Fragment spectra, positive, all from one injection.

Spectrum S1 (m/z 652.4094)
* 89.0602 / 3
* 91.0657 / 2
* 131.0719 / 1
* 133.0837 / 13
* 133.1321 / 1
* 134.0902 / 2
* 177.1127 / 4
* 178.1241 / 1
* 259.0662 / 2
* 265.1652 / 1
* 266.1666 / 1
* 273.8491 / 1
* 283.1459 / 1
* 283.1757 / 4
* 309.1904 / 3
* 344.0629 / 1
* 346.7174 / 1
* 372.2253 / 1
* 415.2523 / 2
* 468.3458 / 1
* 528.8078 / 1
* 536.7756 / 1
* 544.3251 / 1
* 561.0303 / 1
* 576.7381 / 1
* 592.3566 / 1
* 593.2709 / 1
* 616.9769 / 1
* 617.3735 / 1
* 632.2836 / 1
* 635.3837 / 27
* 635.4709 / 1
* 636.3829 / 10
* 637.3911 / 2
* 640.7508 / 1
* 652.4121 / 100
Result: The ion is C28H62NO15+. Likely class: Organooxygen compounds. Observed at 3.0 min.
Assigned peaks: 652.4121 precursor; 636.3829 C27H58NO15+ loss of CH4; 635.3837 C28H59O15+ loss of NH3; 415.2523 C18H39O10+; 309.1904 C14H29O7+; 283.1757 C12H27O7+; 265.1652 C12H25O6+; 259.0662 C7H15O10+; 178.1241 C11H16NO+; 177.1127 C8H17O4+; 89.0602 C4H9O2+

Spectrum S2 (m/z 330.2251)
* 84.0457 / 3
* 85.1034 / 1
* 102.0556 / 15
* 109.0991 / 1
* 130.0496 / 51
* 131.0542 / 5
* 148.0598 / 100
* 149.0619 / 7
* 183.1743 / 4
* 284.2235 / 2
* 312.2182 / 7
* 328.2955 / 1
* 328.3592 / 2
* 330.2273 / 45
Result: Ion C17H32NO5+, likely [M+H]+ of C17H31NO5; structure open. Likely class: Carboxylic acids and derivatives. Observed at 5.2 min.
Assigned peaks: 330.2273 precursor; 312.2182 C17H30NO4+ loss of H2O; 183.1743 C12H23O+; 148.0598 C5H10NO4+; 130.0496 C5H8NO3+; 102.0556 C4H8NO2+
Candidates for C17H31NO5 [M+H]+, with the chance of each: glutamate dodecanoic acid, CCCCCCCCCCCC(=O)NC(CCC(=O)O)C(=O)O (27%); 2-[dodecanoyl(methyl)amino]butanedioic acid, CCCCCCCCCCCC(=O)N(C)C(CC(=O)O)C(=O)O (3%); not listed (70%)

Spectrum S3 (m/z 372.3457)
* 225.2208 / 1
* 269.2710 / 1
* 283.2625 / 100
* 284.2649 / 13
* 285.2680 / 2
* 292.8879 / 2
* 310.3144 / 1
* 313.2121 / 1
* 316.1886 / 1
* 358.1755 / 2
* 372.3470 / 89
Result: The ion is C22H46NO3+. Observed at 6.2 min.
Assigned peaks: 372.3470 precursor; 283.2625 C18H35O2+ loss of C4H11NO

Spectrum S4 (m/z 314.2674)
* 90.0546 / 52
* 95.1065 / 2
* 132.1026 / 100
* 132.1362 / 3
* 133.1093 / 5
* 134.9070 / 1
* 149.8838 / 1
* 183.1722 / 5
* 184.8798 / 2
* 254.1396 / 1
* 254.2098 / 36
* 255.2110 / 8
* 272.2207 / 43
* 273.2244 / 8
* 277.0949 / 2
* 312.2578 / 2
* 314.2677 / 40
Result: Ion C18H36NO3+, likely [M+H]+ of C18H35NO3; structure open. Likely class: Carboxylic acids and derivatives. Observed at 7.0 min.
Assigned peaks: 314.2677 precursor; 272.2207 C15H30NO3+ loss of C3H6; 254.2098 C15H28NO2+ loss of C3H8O; 132.1026 C6H14NO2+; 90.0546 C3H8NO2+
Candidates for C18H35NO3 [M+H]+, with the chance of each: propan-2-yl 2-[dodecanoyl(methyl)amino]acetate, CCCCCCCCCCCC(=O)N(C)CC(=O)OC(C)C (30%); propyl 2-[dodecanoyl(methyl)amino]acetate, CCCCCCCCCCCC(=O)N(C)CC(=O)OCCC (5%); carboxymethyl-dodecanoyl-methyl-propan-2-ylazanium, CCCCCCCCCCCC(=O)[N+](C)(CC(=O)[O-])C(C)C (3%); not listed (62%)

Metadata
Source: Homo sapiens
Instrument: maXis
Study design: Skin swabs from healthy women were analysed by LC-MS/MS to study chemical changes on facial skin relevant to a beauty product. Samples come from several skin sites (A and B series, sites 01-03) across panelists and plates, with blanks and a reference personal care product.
Method: C18 reverse phase, ESI positive, maXis
Clinical group: healthy
Material: facial skin swab
Extract: ethanol-water 1:1
Study: Shiseido skin samples
